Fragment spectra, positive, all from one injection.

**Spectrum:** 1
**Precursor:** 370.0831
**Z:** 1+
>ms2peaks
74.0970(91) C4H12N+; 123.9829(601) C3H3NNaOS+; 128.0471(104) C7H7NNa+; 136.0370(253) C5H7NNaO2+;
180.0090(1000); 196.0370(353) C10H7NNaO2+ (C6H10N2O2S lost); 197.0680(97) C10H10N2NaO+ (C6H7NO3S lost); 213.0635(95) C10H10N2NaO2+ (C6H7NO2S lost);
230.0487(96) C9H12NO4S+ (C7H5N2Na lost); 231.0562(369); 240.0090(370) C11H7NNaO2S+ (C5H10N2O2 lost); 283.0876(165) C14H16N2NaOS+ (C2HNO3 lost);
326.0940(103) C15H17N3NaO2S+ (CO2 lost); 370.0830(905) precursor
Interpretation: Ion C16H17N3NaO4S+, likely [M+Na]+ of C16H17N3O4S; structure open. Class: Lactams. Elutes at 2.4 min.

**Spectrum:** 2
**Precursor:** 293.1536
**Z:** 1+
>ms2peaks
69.0342(156) C4H5O+; 141.0699(264) C11H9+ (C9H12O2 lost); 209.0957(103) C15H13O+ (C5H8O lost); 223.1119(1000) C16H15O+ (C4H6O lost);
232.1243(119) C18H16+•; 247.1479(124) C19H19+ (CH2O2 lost); 250.1343(141); 251.1428(267) C18H19O+ (C2H2O lost);
260.1193(151) C19H16O+•; 263.1068(121) C18H15O2+ (C2H6 lost); 265.1591(281) C19H21O+ (CO lost); 275.1433(187) C20H19O+ (H2O lost);
278.1296(143) C19H18O2+•; 293.1533(998) precursor
Interpretation: Composition C20H21O2+; not identified further. Elutes at 2.1 min.

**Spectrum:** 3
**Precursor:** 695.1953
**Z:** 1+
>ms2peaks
68.0500(54) C4H6N+; 106.0655(477) C7H8N+; 114.0011(60) C4H4NOS+; 118.0655(44) C8H8N+;
146.0600(24); 158.0271(1000) C6H8NO2S+; 159.0299(33); 164.0530(30);
174.0551(561) C10H8NO2+; 175.0583(32); 191.0817(22); 192.0477(106) C10H10NOS+;
370.0840(40)
Interpretation: Composition C32H35N6O8S2+; not identified further. Class: Lactams. Elutes at 2.4 min.

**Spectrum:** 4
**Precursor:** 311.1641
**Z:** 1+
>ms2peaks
69.0340(128) C4H5O+; 83.0497(144) C5H7O+; 195.1165(125) C15H15+ (C5H8O3 lost); 209.0960(168) C15H13O+ (C5H10O2 lost);
223.1118(241) C16H15O+ (C4H8O2 lost); 224.1193(205) C16H16O+•; 225.1271(194) C16H17O+ (C4H6O2 lost); 237.1273(118) C17H17O+ (C3H6O2 lost);
250.1352(121) C18H18O+•; 251.1427(242) C18H19O+ (C2H4O2 lost); 253.1225(128) C17H17O2+ (C3H6O lost); 265.1584(212) C19H21O+ (CH2O2 lost);
293.1536(321) C20H21O2+ (H2O lost); 311.1640(1000) precursor
Interpretation: Composition C20H23O3+; not identified further. Elutes at 2.1 min.

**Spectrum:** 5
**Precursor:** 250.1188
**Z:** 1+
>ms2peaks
68.0501(288) C4H6N+ (C8H10N2O3 lost); 86.0606(225) C4H8NO+ (C8H8N2O2 lost); 91.0547(285) C7H7+ (C5H9N3O3 lost); 105.0661(88) C3H9N2O2+ (C9H7NO lost);
106.0655(333) C7H8N+ (C5H8N2O3 lost); 118.0655(157) C8H8N+ (C4H8N2O3 lost); 130.0653(98) C9H8N+ (C3H8N2O3 lost); 145.0760(123) C9H9N2+ (C3H7NO3 lost);
146.0600(102) C9H8NO+ (C3H8N2O2 lost); 173.0710(1000) C10H9N2O+ (C2H7NO2 lost); 201.0659(324) C11H9N2O2+ (CH7NO lost); 216.0659(123);
219.0765(133) C11H11N2O3+ (CH5N lost); 233.0921(370) C12H13N2O3+ (NH3 lost)
Interpretation: Composition C12H16N3O3+; not identified further. Elutes at 0.9 min.

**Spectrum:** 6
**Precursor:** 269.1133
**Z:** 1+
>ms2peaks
56.0502(100) C3H6N+; 60.0451(23); 74.0607(184) C3H8NO+ (C9H9NO4 lost); 102.0554(34);
116.0709(385) C5H10NO2+ (C7H7NO3 lost); 126.0551(44) C6H8NO2+ (C6H9NO3 lost); 134.0813(736) C5H12NO3+ (C7H5NO2 lost); 135.0317(43);
136.0394(1000) C7H6NO2+ (C5H11NO3 lost); 137.0429(36); 153.0422(63); 154.0500(115) C7H8NO3+ (C5H9NO2 lost);
250.0948(23); 251.1017(29)
Interpretation: Ion C12H17N2O5+, likely [M+H]+ of C12H16N2O5; structure open. Class: Carboxylic acids and derivatives. Elutes at 2.2 min.
Structure candidates for C12H16N2O5 [M+H]+, most likely first: COC(=O)C(NC(=O)c1cccc(N)c1O)C(C)O (in silico), p=20%; other, p=80%

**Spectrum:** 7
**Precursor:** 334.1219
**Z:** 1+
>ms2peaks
61.8944(36); 79.0549(50) C6H7+; 83.0608(396) C4H7N2+; 95.0245(87) C4H3N2O+;
106.0655(1000) C7H8N+; 107.0693(39); 113.0352(83) C4H5N2O2+; 127.0503(936) C5H7N2O2+;
130.0653(40); 171.0919(58) C11H11N2+ (C5H9NO3S lost); 201.0665(88) C11H9N2O2+ (C5H11NOS lost); 202.0652(35);
215.0814(149) C12H11N2O2+ (C4H9NOS lost); 229.0642(236) C9H13N2O3S+ (C7H7N lost)
Interpretation: Level 4: C16H19N3O3S | [M+H]+. Elutes at 2.4 min.

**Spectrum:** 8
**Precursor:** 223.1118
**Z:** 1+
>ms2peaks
153.0701(22) C12H9+ (C4H6O lost); 165.0701(202) C13H9+ (C3H6O lost); 166.0763(36); 167.0853(58) C13H11+ (C3H4O lost);
179.0851(36) C14H11+ (C2H4O lost); 180.0936(206) C14H12+•; 181.1009(35) C14H13+ (C2H2O lost); 190.9852(28);
192.9639(60); 195.1170(266) C15H15+ (CO lost); 205.1015(70) C16H13+ (H2O lost); 208.0884(169) C15H12O+•;
209.0945(25); 223.1118(1000) precursor
Interpretation: Composition C16H15O+; not identified further. Elutes at 2.1 min.

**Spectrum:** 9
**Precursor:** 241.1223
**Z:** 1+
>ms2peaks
69.0340(380) C4H5O+ (C12H12O lost); 143.0858(146) C11H11+ (C5H6O2 lost); 157.1016(119) C12H13+ (C4H4O2 lost); 165.0700(259) C13H9+ (C3H8O2 lost);
180.0934(379) C14H12+•; 190.9853(314); 192.9644(181); 195.1168(1000) C15H15+ (CH2O2 lost);
198.1047(176) C14H14O+•; 208.0887(137) C15H12O+•; 213.1277(463) C15H17O+ (CO lost); 223.1117(943) C16H15O+ (H2O lost);
226.0989(121) C15H14O2+•; 241.1230(580) precursor
Interpretation: Composition C16H17O2+; not identified further. Elutes at 2.1 min.

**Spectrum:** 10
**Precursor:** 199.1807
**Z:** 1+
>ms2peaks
55.0548(28); 55.9350(25); 57.0705(22); 69.0705(42) C5H9+ (C6H14N2O lost);
72.0449(60) C3H6NO+ (C8H17N lost); 74.0970(1000) C4H12N+ (C7H11NO lost); 83.0861(75) C6H11+ (C5H12N2O lost); 100.0761(263) C5H10NO+ (C6H13N lost);
117.1023(23); 128.9509(76); 135.9451(22); 146.9612(36);
194.9435(92); 199.1808(243) precursor
Interpretation: Ion C11H23N2O+, likely [M+H]+ of C11H22N2O; structure open. Class: Organic carbonic acids and derivatives. Elutes at 0.6 min.
Structure candidates for C11H22N2O [M+H]+, most likely first: 3-cyclohexyl-1,1-diethylurea, CCN(CC)C(=O)NC1CCCCC1, p=45%; other, p=55%

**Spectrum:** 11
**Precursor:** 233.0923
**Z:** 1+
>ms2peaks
61.0113(180); 91.0547(408) C7H7+ (C5H6N2O3 lost); 118.0654(211) C8H8N+ (C4H5NO3 lost); 130.0651(187) C9H8N+ (C3H5NO3 lost);
145.0761(130) C9H9N2+ (C3H4O3 lost); 146.0598(102) C9H8NO+ (C3H5NO2 lost); 172.9926(132); 173.0711(1000) C10H9N2O+ (C2H4O2 lost);
188.0711(78) C11H10NO2+ (CH3NO lost); 201.0662(132) C11H9N2O2+ (CH4O lost); 205.0011(73); 216.0659(175) C12H10NO3+ (NH3 lost);
219.0760(218) C11H11N2O3+ (CH2 lost); 233.0923(551) precursor
Interpretation: Composition C12H13N2O3+; not identified further. Class: Carboxylic acids and derivatives. Elutes at 0.9 min.

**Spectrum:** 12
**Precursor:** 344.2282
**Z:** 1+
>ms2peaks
74.0971(107); 89.0602(1000) C4H9O2+ (piece *CCOCCO); 133.0861(463) C6H13O3+ (piece *CCOCCOCCO); 177.1121(58) C8H17O4+ (piece *CCOCCOCCOCCO);
218.2128(108) C12H28NO2+ (C2H6O6 lost); 218.2384(137); 268.7196(57); 303.3329(69);
309.8551(129)
Interpretation: Best structure, with high confidence: heptaethylene glycol, OCCOCCOCCOCCOCCOCCOCCO (C14H30O8, [M+NH4]+). Class: Organooxygen compounds. Elutes at 2.3 min.
Structure candidates for C14H30O8 [M+NH4]+, most likely first: heptaethylene glycol, OCCOCCOCCOCCOCCOCCOCCO, p=96%; other, p=4%

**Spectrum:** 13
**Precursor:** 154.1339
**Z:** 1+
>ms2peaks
55.0548(23) C4H7+ (C4H9N3 lost); 57.0455(103) C2H5N2+ (C6H11N lost); 57.0706(24) C4H9+ (C4H7N3 lost); 59.0610(19) C2H7N2+ (C6H9N lost);
72.0812(23) C4H10N+ (C4H6N2 lost); 82.0657(23) C5H8N+ (C3H8N2 lost); 95.0861(11) C7H11+ (CH5N3 lost); 96.0812(64) C6H10N+ (C2H6N2 lost);
98.0718(56) C4H8N3+ (C4H8 lost); 111.0918(14) C6H11N2+ (C2H5N lost); 113.1077(235) C6H13N2+ (C2H3N lost); 137.1074(11) C8H13N2+ (NH3 lost);
140.1185(23) C7H14N3+ (CH2 lost); 154.1339(1000) precursor
Interpretation: Composition C8H16N3+; not identified further. Elutes at 0.3 min.

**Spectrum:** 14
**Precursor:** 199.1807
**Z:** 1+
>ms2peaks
55.0548(40) C4H7+ (C7H16N2O lost); 55.9351(30); 61.0114(144); 72.0449(64) C3H6NO+ (C8H17N lost);
74.0971(1000) C4H12N+ (C7H11NO lost); 83.0862(76) C6H11+ (C5H12N2O lost); 100.0761(300) C5H10NO+ (C6H13N lost); 116.9660(58);
128.9512(113); 135.9450(36); 146.9612(67); 176.9687(175);
194.9440(110); 199.1810(236) precursor
Interpretation: Ion C11H23N2O+, likely [M+H]+ of C11H22N2O; structure open. Class: Organic carbonic acids and derivatives. Elutes at 1.1 min.
Structure candidates for C11H22N2O [M+H]+, most likely first: 3-cyclohexyl-1,1-diethylurea, CCN(CC)C(=O)NC1CCCCC1, p=14%; other, p=86%

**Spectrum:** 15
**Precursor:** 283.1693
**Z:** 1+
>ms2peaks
89.0602(1000); 195.1173(521) C15H15+ (C4H8O2 lost); 199.1118(247) C14H15O+ (C5H8O lost); 207.1165(333) C16H15+ (C3H8O2 lost);
213.1279(316) C15H17O+ (C4H6O lost); 222.1402(361) C17H18+•; 223.1116(406) C16H15O+ (C3H8O lost); 237.1642(311) C18H21+ (CH2O2 lost);
241.1225(271) C16H17O2+ (C3H6 lost); 250.1352(314) C18H18O+•; 255.1743(374) C18H23O+ (CO lost); 265.1591(353) C19H21O+ (H2O lost);
268.9786(971); 283.1694(899) precursor
Interpretation: Composition C19H23O2+; not identified further. Elutes at 2.1 min.

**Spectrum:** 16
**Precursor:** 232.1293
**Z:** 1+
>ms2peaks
59.0610(76) C2H7N2+ (C7H11NO4 lost); 68.0501(97) C4H6N+ (C5H12N2O4 lost); 82.0657(138) C5H8N+ (C4H10N2O4 lost); 86.0606(1000) C4H8NO+ (C5H10N2O3 lost);
101.0714(223) C4H9N2O+ (C5H9NO3 lost); 105.0662(362) C3H9N2O2+ (C6H9NO2 lost); 110.0603(57) C6H8NO+ (C3H10N2O3 lost); 128.0704(63) C6H10NO2+ (C3H8N2O2 lost);
129.0661(83) C5H9N2O2+ (C4H9NO2 lost); 147.0764(272) C5H11N2O3+ (C4H7NO lost); 171.0762(86) C7H11N2O3+ (C2H7NO lost); 197.0927(87) C9H13N2O3+ (H2O + NH3 lost);
214.1190(58) C9H16N3O3+ (H2O lost); 232.1286(95) precursor
Interpretation: Ion C9H18N3O4+, likely [M+H]+ of C9H17N3O4; structure open. Class: Carboxylic acids and derivatives. Elutes at 0.6 min.

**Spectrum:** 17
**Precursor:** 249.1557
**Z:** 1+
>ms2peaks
59.0611(52) C2H7N2+ (C7H14N2O4 lost); 68.0501(1000) C4H6N+ (C5H15N3O4 lost); 82.0657(29); 85.0766(281) C4H9N2+ (C5H12N2O4 lost);
86.0606(762) C4H8NO+ (C5H13N3O3 lost); 101.0714(143) C4H9N2O+ (C5H12N2O3 lost); 103.0870(37) C4H11N2O+ (piece *C(N)CC(O)CN); 105.0663(337) C3H9N2O2+ (C6H12N2O2 lost);
128.0708(56) C6H10NO2+ (C3H11N3O2 lost); 147.0765(310) C5H11N2O3+ (piece *CC(=O)NN(C)CC(=O)O); 171.0764(31) C7H11N2O3+ (C2H10N2O lost); 214.1185(58) C9H16N3O3+ (H2O + NH3 lost);
232.1292(55) C9H18N3O4+ (NH3 lost); 249.1558(158) precursor
Interpretation: Level 2: Negamycin | C9H20N4O4 | [M+H]+ | CN(CC(=O)O)NC(=O)CC(N)CC(O)CN. Elutes at 0.5 min.

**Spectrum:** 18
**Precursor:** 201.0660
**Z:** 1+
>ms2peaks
61.0114(427); 74.0970(122); 118.0654(545) C8H8N+ (C3HNO2 lost); 145.0759(299) C9H9N2+ (C2O2 lost);
146.0603(492) C9H8NO+ (C2HNO lost); 155.9744(154); 157.0761(128) C10H9N2+ (CO2 lost); 172.9745(132);
173.0711(1000) C10H9N2O+ (CO lost); 176.9690(241); 177.9556(119); 190.9852(469);
192.9651(206); 201.0659(239) precursor
Interpretation: Composition C11H9N2O2+; not identified further. Elutes at 0.9 min.

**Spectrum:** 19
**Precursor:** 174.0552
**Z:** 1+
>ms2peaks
91.0547(430) C7H7+ (C3HNO2 lost); 117.0575(24); 118.0654(1000) C8H8N+ (C2O2 lost); 119.0494(129) C8H7O+ (C2HNO lost);
119.0689(48); 128.0495(32); 130.0652(23); 132.0811(28);
145.0762(24); 146.0601(286) C9H8NO+ (CO lost); 174.0551(313) precursor
Interpretation: Composition C10H8NO2+; not identified further. Elutes at 2.3 min.

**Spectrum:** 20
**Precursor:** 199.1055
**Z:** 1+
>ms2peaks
55.0548(48) C4H7+ (C3H9N2NaO3 lost); 55.9350(24); 57.0704(25); 69.0704(29);
72.0450(59) C3H6NO+ (C4H10NNaO2 lost); 74.0970(1000) C4H12N+ (C3H4NNaO3 lost); 83.0861(86) C6H11+ (CH5N2NaO3 lost); 100.0761(319) C5H10NO+ (C2H6NNaO2 lost);
128.9510(53); 142.1596(25); 146.9611(42); 153.9561(25);
194.9440(54); 199.1069(53) precursor
Interpretation: Composition C7H16N2NaO3+; not identified further. Class: Carboxylic acids and derivatives. Another ion of the same compound would help confirm this. Elutes at 0.6 min.

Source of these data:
Mass spectrometer: Q Exactive HF
Preparation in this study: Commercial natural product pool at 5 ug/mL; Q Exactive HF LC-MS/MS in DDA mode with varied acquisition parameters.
Method: DDA, isolation window setting 2
Material: commercial natural products pool
Dose: 5 ug/mL
Study: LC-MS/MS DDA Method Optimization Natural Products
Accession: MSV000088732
